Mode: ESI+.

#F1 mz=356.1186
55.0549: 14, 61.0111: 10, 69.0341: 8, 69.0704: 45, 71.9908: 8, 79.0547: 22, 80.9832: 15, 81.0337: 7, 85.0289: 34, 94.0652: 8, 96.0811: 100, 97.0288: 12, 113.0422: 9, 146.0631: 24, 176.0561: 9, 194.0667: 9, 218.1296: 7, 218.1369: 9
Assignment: Ion C13H26NO6S2+, likely [M+H]+ of C13H25NO6S2; structure open. Class: Organooxygen compounds. Estimated probability 0.95. RT 7.1 min.
Fragment ions: 55.0549: C4H7+ | 61.0111: C2H5S+ | 69.0341: C4H5O+ | 69.0704: C5H9+ | 71.9908: C2H2NS+ | 79.0547: C6H7+ | 80.9832: CH5S2+ | 81.0337: C5H5O+ | 85.0289: C4H5O2+ | 94.0652: C6H8N+ | 96.0811: C6H10N+ | 97.0288: C5H5O2+ | 113.0422: C6H9S+ | 146.0631: C6H12NOS+
Candidates for C13H25NO6S2 [M+H]+, with the chance of each: 5-Methylthiopentyldesulfoglucosinolate, CSCCCCCC(=NO)SC1OC(CO)C(O)C(O)C1O 0.54 | C[S+]([O-])CCCCCC(=N)SC1OC(CO)C(O)C(O)C1O 0.04 | something else 0.42

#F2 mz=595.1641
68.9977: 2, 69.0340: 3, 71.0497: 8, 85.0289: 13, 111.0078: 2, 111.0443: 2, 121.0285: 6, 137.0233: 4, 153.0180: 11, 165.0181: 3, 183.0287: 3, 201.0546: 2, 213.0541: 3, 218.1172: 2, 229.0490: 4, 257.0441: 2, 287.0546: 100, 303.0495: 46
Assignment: Composition C27H31O15+; not identified further. Class: Flavonoids. Estimated probability 1.00. RT 7.1 min.
Fragment ions: 71.0497: C4H7O+ | 85.0289: C4H5O2+ | 121.0285: C7H5O2+ | 137.0233: C7H5O3+ | 153.0180: C7H5O4+ | 287.0546: C15H11O6+

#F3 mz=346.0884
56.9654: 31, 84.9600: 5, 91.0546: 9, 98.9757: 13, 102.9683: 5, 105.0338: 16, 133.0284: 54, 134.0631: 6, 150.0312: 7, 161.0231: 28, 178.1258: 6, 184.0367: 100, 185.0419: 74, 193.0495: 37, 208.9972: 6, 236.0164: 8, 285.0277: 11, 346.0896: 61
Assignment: Ion C15H17NNaO7+, likely [M+Na]+ of C15H17NO7; structure open. Estimated probability 0.94. RT 7.3 min.
Fragment ions: 91.0546: C7H7+ | 105.0338: C7H5O+ | 133.0284: C8H5O2+ | 150.0312: C9H5NNa+ | 161.0231: C9H5O3+ | 184.0367: C9H7NNaO2+ | 185.0419: C6H10NaO5+ | 193.0495: C10H9O4+ | 236.0164: C8H7NNaO6+ | 346.0896: C15H17NNaO7+ (precursor)

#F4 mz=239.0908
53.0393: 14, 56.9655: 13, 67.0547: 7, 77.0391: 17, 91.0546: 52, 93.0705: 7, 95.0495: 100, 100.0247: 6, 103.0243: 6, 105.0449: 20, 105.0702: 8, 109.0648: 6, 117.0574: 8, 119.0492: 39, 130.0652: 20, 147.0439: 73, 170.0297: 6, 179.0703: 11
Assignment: Ion C12H15O5+, likely [M+H]+ of C12H14O5; structure open. Estimated probability 0.96. RT 7.8 min.
Fragment ions: 53.0393: C4H5+ | 67.0547: C5H7+ | 77.0391: C6H5+ | 91.0546: C7H7+ | 93.0705: C7H9+ | 95.0495: C6H7O+ | 105.0702: C8H9+ | 109.0648: C7H9O+ | 119.0492: C8H7O+ | 147.0439: C9H7O2+ | 179.0703: C10H11O3+

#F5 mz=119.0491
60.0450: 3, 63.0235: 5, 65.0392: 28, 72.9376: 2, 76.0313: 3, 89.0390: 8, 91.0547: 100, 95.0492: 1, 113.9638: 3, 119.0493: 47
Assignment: Composition C8H7O+; not identified further. Estimated probability 1.00. RT 8.1 min.
Fragment ions: 63.0235: C5H3+ | 65.0392: C5H5+ | 89.0390: C7H5+ | 91.0547: C7H7+ | 119.0493: C8H7O+ (precursor)

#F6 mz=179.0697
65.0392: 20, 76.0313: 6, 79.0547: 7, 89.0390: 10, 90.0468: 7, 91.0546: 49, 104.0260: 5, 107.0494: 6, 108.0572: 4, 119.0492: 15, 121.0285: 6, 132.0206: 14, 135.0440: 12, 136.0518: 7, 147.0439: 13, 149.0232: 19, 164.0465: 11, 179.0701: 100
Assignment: Composition C10H11O3+; not identified further. Estimated probability 1.00. RT 8.1 min.
Fragment ions: 65.0392: C5H5+ | 76.0313: C6H4+• | 79.0547: C6H7+ | 89.0390: C7H5+ | 90.0468: C7H6+• | 91.0546: C7H7+ | 107.0494: C7H7O+ | 119.0492: C8H7O+ | 121.0285: C7H5O2+ | 135.0440: C8H7O2+ | 136.0518: C8H8O2+• | 147.0439: C9H7O2+ | 149.0232: C8H5O3+ | 164.0465: C9H8O3+• | 179.0701: C10H11O3+ (precursor)

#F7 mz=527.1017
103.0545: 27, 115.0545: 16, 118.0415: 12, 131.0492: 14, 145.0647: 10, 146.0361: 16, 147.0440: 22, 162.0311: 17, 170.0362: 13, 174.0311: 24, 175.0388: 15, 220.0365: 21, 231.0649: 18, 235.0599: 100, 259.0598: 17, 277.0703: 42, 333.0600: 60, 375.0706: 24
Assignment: Best formula C22H22O15 as [M+H]+; not identified further. RT 8.1 min.
Fragment ions: 103.0545: C8H7+ | 115.0545: C9H7+ | 118.0415: C8H6O+• | 131.0492: C9H7O+ | 145.0647: C10H9O+ | 146.0361: C9H6O2+• | 147.0440: C9H7O2+ | 162.0311: C9H6O3+• | 170.0362: C11H6O2+• | 174.0311: C10H6O3+• | 175.0388: C10H7O3+ | 220.0365: C11H8O5+• | 231.0649: C13H11O4+ | 235.0599: C12H11O5+ | 259.0598: C14H11O5+ | 277.0703: C14H13O6+ | 333.0600: C16H13O8+ | 375.0706: C18H15O9+

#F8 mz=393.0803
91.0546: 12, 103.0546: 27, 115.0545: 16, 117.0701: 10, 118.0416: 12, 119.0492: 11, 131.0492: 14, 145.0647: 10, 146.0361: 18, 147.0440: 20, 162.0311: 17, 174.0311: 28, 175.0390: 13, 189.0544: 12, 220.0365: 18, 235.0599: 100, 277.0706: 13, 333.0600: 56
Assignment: Best ion formula, uncertain: C18H17O10+. Estimated probability 0.59. RT 8.1 min.
Fragment ions: 91.0546: C7H7+ | 103.0546: C8H7+ | 115.0545: C9H7+ | 117.0701: C9H9+ | 118.0416: C8H6O+• | 119.0492: C8H7O+ | 131.0492: C9H7O+ | 145.0647: C10H9O+ | 146.0361: C9H6O2+• | 147.0440: C9H7O2+ | 162.0311: C9H6O3+• | 174.0311: C10H6O3+• | 175.0390: C10H7O3+ | 189.0544: C11H9O3+ | 220.0365: C11H8O5+• | 235.0599: C12H11O5+ | 277.0706: C14H13O6+ | 333.0600: C16H13O8+

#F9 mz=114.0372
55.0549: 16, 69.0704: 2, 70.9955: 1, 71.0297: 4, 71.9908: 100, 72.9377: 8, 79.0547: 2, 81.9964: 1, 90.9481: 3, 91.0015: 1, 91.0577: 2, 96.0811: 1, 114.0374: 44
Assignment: Composition C5H8NS+; not identified further. May be an in-source fragment. Estimated probability 1.00. RT 8.5 min.
Fragment ions: 55.0549: C4H7+ | 71.9908: C2H2NS+ | 114.0374: C5H8NS+ (precursor)

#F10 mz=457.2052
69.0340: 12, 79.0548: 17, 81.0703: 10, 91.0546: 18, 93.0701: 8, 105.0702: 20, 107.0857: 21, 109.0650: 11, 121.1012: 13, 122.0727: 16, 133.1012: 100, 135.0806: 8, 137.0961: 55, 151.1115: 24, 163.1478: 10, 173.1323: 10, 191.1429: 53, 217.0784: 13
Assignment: Ion C22H33O10+, likely [M+H]+ of C22H32O10; structure open. Class: Fatty Acyls. Estimated probability 0.95. RT 8.6 min.
Fragment ions: 69.0340: C4H5O+ | 79.0548: C6H7+ | 81.0703: C6H9+ | 91.0546: C7H7+ | 93.0701: C7H9+ | 105.0702: C8H9+ | 107.0857: C8H11+ | 109.0650: C7H9O+ | 121.1012: C9H13+ | 122.0727: C8H10O+• | 133.1012: C10H13+ | 135.0806: C9H11O+ | 137.0961: C9H13O+ | 151.1115: C10H15O+ | 163.1478: C12H19+ | 173.1323: C13H17+ | 191.1429: C13H19O+
Candidates for C22H32O10 [M+H]+, with the chance of each: CC1=CC(=O)CC(C)(C)C1C=CC(C)OC1OC(COC(=O)CC(=O)O)C(O)C(O)C1O (in silico) 0.21 | something else 0.79

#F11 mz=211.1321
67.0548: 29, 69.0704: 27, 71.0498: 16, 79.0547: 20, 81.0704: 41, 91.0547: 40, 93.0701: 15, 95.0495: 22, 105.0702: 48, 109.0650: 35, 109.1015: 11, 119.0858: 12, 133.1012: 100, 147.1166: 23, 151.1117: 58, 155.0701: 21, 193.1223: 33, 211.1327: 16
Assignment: [M+H]+, C12H18O3, CCC=CCC1C(=O)CCC1CC(=O)O, Jasmonic acid [level 2]. Class: Lipids and lipid-like molecules > Fatty Acyls. RT 8.6 min.
Fragment ions: 67.0548: C5H7+ | 69.0704: C5H9+ (piece *CC=CCC) | 71.0498: C4H7O+ | 79.0547: C6H7+ | 81.0704: C6H9+ | 91.0547: C7H7+ | 93.0701: C7H9+ | 95.0495: C6H7O+ | 105.0702: C8H9+ | 109.0650: C7H9O+ | 109.1015: C8H13+ | 119.0858: C9H11+ | 133.1012: C10H13+ | 147.1166: C11H15+ | 151.1117: C10H15O+ (piece *C1CCC(=O)C1CC=CCC) | 155.0701: C8H11O3+ (piece *CC1C(=O)CCC1CC(=O)O) | 193.1223: C12H17O2+ | 211.1327: C12H19O3+ (precursor)

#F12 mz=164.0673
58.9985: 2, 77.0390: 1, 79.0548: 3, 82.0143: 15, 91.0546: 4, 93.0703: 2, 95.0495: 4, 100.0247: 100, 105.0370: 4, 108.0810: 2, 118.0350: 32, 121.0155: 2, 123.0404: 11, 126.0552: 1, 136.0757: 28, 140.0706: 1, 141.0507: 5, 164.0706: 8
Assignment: Unknown. RT 8.7 min.

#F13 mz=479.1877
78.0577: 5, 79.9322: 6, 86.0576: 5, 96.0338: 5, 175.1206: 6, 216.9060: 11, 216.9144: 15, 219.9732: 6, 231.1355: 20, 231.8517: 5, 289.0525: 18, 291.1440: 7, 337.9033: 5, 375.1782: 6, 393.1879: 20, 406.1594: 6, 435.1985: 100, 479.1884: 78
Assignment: Ion C22H32NaO10+, likely [M+Na]+ of C22H32O10; structure open. Estimated probability 0.91. RT 8.7 min.
Fragment ions: 231.1355: C13H20NaO2+ | 291.1440: C13H23O7+ | 375.1782: C19H28NaO6+ | 393.1879: C19H30NaO7+ | 435.1985: C21H32NaO8+ | 479.1884: C22H32NaO10+ (precursor)
Candidates for C22H32O10 [M+Na]+, with the chance of each: CC1=CC(=O)CC(C)(C)C1C=CC(C)OC1OC(COC(=O)CC(=O)O)C(O)C(O)C1O (in silico) 0.16 | something else 0.84

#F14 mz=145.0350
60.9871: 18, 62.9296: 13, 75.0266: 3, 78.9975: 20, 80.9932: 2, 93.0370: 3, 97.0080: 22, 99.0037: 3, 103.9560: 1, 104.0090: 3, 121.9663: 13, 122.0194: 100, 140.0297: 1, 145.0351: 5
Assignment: No confident match or formula. RT 8.9 min.

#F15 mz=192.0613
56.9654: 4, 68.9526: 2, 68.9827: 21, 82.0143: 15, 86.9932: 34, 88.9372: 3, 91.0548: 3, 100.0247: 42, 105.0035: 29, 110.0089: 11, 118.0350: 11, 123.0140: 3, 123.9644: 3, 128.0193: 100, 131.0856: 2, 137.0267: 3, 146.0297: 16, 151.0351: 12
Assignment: No confident match or formula. RT 9.1 min.

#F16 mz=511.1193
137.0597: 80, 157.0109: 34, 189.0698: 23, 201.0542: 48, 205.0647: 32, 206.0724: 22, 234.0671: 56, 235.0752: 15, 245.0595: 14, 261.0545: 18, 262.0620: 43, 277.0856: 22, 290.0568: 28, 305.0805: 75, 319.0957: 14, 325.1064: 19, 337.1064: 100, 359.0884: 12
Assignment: Ion C24H24NaO11+, likely [M+Na]+ of C24H24O11; structure open. Class: 2-arylbenzofuran flavonoids. Estimated probability 0.97. RT 9.1 min.
Fragment ions: 137.0597: C8H9O2+ | 157.0109: C4H6NaO5+ | 189.0698: C15H9+ | 205.0647: C15H9O+ | 206.0724: C15H10O+• | 235.0752: C16H11O2+ | 245.0595: C17H9O2+ | 261.0545: C17H9O3+ | 277.0856: C18H13O3+ | 290.0568: C16H11NaO4+• | 319.0957: C18H16NaO4+ | 325.1064: C17H18NaO5+ | 337.1064: C18H18NaO5+
Candidates for C24H24O11 [M+Na]+, with the chance of each: COc1cc(C2Oc3c(OC)cc(C=CC(=O)OC(CC(=O)O)C(=O)O)cc3C2CO)ccc1O 0.56 | something else 0.44

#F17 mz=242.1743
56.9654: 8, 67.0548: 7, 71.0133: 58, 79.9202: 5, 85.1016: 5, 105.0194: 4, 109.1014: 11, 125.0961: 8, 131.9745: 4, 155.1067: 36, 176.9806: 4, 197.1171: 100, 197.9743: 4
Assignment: Best ion formula, uncertain: C13H24NO3+. Estimated probability 0.88. RT 9.3 min.
Fragment ions: 67.0548: C5H7+ | 71.0133: C3H3O2+ | 85.1016: C6H13+ | 109.1014: C8H13+ | 125.0961: C8H13O+ | 155.1067: C9H15O2+ | 197.1171: C11H17O3+

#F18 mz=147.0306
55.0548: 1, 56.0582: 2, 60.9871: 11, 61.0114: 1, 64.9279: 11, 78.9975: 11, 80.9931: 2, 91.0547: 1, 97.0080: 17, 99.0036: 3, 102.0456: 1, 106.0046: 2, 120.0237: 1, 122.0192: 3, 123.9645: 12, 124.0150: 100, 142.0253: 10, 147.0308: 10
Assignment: No annotation. RT 9.3 min.

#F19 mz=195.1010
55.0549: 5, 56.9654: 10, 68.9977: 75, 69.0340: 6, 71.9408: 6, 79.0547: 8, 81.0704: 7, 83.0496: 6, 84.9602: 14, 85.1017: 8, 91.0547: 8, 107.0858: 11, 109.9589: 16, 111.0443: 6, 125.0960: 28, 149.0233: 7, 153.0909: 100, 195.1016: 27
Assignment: Composition C11H15O3+; not identified further. Estimated probability 1.00. RT 9.7 min.
Fragment ions: 55.0549: C4H7+ | 68.9977: C3HO2+ | 69.0340: C4H5O+ | 79.0547: C6H7+ | 81.0704: C6H9+ | 83.0496: C5H7O+ | 91.0547: C7H7+ | 107.0858: C8H11+ | 111.0443: C6H7O2+ | 125.0960: C8H13O+ | 153.0909: C9H13O2+ | 195.1016: C11H15O3+ (precursor)

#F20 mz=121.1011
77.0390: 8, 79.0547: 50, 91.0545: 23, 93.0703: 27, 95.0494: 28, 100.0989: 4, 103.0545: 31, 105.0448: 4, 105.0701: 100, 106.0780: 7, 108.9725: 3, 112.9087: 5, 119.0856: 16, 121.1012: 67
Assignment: Composition C9H13+; not identified further. Class: Benzene and substituted derivatives. Estimated probability 1.00. RT 10.1 min.
Fragment ions: 77.0390: C6H5+ | 79.0547: C6H7+ | 91.0545: C7H7+ | 93.0703: C7H9+ | 105.0701: C8H9+ | 121.1012: C9H13+ (precursor)

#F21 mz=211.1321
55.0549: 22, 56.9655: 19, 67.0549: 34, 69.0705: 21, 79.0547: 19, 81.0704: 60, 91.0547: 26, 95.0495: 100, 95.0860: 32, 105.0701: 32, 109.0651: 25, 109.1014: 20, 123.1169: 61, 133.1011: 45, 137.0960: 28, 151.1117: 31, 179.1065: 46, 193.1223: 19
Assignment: Composition C12H19O3+; not identified further. Estimated probability 1.00. RT 10.7 min.
Fragment ions: 55.0549: C4H7+ | 67.0549: C5H7+ | 69.0705: C5H9+ | 79.0547: C6H7+ | 81.0704: C6H9+ | 91.0547: C7H7+ | 95.0495: C6H7O+ | 95.0860: C7H11+ | 105.0701: C8H9+ | 109.0651: C7H9O+ | 109.1014: C8H13+ | 123.1169: C9H15+ | 133.1011: C10H13+ | 137.0960: C9H13O+ | 151.1117: C10H15O+ | 179.1065: C11H15O2+ | 193.1223: C12H17O2+

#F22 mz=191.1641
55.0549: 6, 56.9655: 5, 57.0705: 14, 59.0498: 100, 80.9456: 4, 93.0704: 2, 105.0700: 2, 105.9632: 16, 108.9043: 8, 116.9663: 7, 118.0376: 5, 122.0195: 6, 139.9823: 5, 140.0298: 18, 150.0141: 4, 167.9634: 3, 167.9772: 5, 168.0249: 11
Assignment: Ion C10H23O3+, likely [M+H]+ of C10H22O3; structure open. Class: Organooxygen compounds. Estimated probability 0.91. RT 11.1 min.
Fragment ions: 55.0549: C4H7+ | 57.0705: C4H9+ | 59.0498: C3H7O+

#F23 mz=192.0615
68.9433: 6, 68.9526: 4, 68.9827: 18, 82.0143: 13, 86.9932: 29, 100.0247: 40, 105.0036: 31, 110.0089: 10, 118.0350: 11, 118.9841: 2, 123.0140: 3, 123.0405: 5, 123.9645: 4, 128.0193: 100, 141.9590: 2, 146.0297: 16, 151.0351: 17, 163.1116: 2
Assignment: No confident match or formula. RT 11.1 min.

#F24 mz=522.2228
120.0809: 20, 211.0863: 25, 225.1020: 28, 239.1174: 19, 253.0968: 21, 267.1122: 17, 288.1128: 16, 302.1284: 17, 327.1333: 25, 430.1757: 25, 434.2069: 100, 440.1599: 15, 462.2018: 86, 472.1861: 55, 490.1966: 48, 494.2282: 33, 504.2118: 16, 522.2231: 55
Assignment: Ion C28H32N3O7+, likely [M+H]+ of C28H31N3O7; structure open. Estimated probability 0.90. RT 11.6 min.
Fragment ions: 120.0809: C8H10N+ | 211.0863: C13H11N2O+ | 225.1020: C14H13N2O+ | 288.1128: C18H14N3O+ | 302.1284: C19H16N3O+ | 327.1333: C15H21NO7+• | 430.1757: C25H24N3O4+ | 434.2069: C25H28N3O4+ | 462.2018: C26H28N3O5+ | 472.1861: C27H26N3O5+ | 490.1966: C27H28N3O6+ | 494.2282: C27H32N3O6+ | 522.2231: C28H32N3O7+ (precursor)

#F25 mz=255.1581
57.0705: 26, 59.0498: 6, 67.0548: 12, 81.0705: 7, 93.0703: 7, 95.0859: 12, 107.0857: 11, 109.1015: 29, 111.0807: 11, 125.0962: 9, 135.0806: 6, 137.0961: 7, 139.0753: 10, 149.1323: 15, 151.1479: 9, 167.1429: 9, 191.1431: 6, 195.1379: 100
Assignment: Composition C14H23O4+; not identified further. Estimated probability 0.99. RT 12.0 min.
Fragment ions: 57.0705: C4H9+ | 59.0498: C3H7O+ | 67.0548: C5H7+ | 81.0705: C6H9+ | 93.0703: C7H9+ | 95.0859: C7H11+ | 107.0857: C8H11+ | 109.1015: C8H13+ | 111.0807: C7H11O+ | 125.0962: C8H13O+ | 135.0806: C9H11O+ | 137.0961: C9H13O+ | 139.0753: C8H11O2+ | 149.1323: C11H17+ | 151.1479: C11H19+ | 167.1429: C11H19O+ | 191.1431: C13H19O+ | 195.1379: C12H19O2+

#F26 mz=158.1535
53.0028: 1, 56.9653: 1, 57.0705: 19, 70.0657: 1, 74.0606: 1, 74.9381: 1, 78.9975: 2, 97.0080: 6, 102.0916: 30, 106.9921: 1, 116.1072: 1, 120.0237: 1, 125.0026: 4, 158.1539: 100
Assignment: Ion C9H20NO+, likely [M+H]+ of C9H19NO; structure open. Estimated probability 0.94. RT 12.2 min.
Fragment ions: 57.0705: C4H9+ | 102.0916: C5H12NO+ | 158.1539: C9H20NO+ (precursor)

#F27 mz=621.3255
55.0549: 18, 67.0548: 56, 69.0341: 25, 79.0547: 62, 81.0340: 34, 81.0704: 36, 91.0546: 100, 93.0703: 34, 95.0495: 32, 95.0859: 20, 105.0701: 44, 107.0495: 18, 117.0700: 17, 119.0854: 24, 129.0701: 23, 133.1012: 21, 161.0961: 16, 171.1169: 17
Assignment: Best ion formula, uncertain: C33H49O11+. Estimated probability 0.56. RT 12.3 min.
Fragment ions: 55.0549: C4H7+ | 67.0548: C5H7+ | 69.0341: C4H5O+ | 79.0547: C6H7+ | 81.0340: C5H5O+ | 81.0704: C6H9+ | 91.0546: C7H7+ | 93.0703: C7H9+ | 95.0495: C6H7O+ | 95.0859: C7H11+ | 105.0701: C8H9+ | 107.0495: C7H7O+ | 117.0700: C9H9+ | 119.0854: C9H11+ | 129.0701: C10H9+ | 133.1012: C10H13+ | 161.0961: C11H13O+ | 171.1169: C13H15+

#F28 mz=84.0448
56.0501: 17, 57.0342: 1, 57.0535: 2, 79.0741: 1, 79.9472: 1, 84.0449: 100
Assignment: Composition C4H6NO+; not identified further. Estimated probability 0.91. RT 12.3 min.
Fragment ions: 56.0501: C3H6N+ | 84.0449: C4H6NO+ (precursor)

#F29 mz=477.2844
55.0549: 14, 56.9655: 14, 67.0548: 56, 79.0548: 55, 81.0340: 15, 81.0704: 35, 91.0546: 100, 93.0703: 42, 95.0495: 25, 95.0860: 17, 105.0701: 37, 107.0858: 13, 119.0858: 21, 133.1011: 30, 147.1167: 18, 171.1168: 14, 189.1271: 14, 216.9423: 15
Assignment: Composition C27H41O7+; not identified further. Estimated probability 0.99. RT 12.3 min.
Fragment ions: 55.0549: C4H7+ | 67.0548: C5H7+ | 79.0548: C6H7+ | 81.0340: C5H5O+ | 81.0704: C6H9+ | 91.0546: C7H7+ | 93.0703: C7H9+ | 95.0495: C6H7O+ | 95.0860: C7H11+ | 105.0701: C8H9+ | 107.0858: C8H11+ | 119.0858: C9H11+ | 133.1011: C10H13+ | 147.1167: C11H15+ | 171.1168: C13H15+ | 189.1271: C13H17O+

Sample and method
Organism or sample type: Arabidopsis thaliana
Instrument: Q Exactive
Run details: genotype: sulfotransferase 2a mutant; setting: far-red enriched light; treatment: wounding; extract: methanol-water (1:1); material: leaves; method: C18 reverse phase, positive ESI, Q Exactive; time: 6 h after wounding
Study: Athaliana WT mutant 0-6h positive mode
Repository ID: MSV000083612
